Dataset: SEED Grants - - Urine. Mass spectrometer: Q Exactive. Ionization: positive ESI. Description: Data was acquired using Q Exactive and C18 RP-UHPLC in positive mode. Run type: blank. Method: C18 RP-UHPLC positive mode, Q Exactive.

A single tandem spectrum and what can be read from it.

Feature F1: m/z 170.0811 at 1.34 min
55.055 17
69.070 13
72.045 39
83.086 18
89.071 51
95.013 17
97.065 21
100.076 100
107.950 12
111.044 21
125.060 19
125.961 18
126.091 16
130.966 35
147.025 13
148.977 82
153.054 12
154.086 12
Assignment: Peaks explained: 111.044 C6H7O2+, 97.065 C6H9O+. The ion is C8H12NO3+.
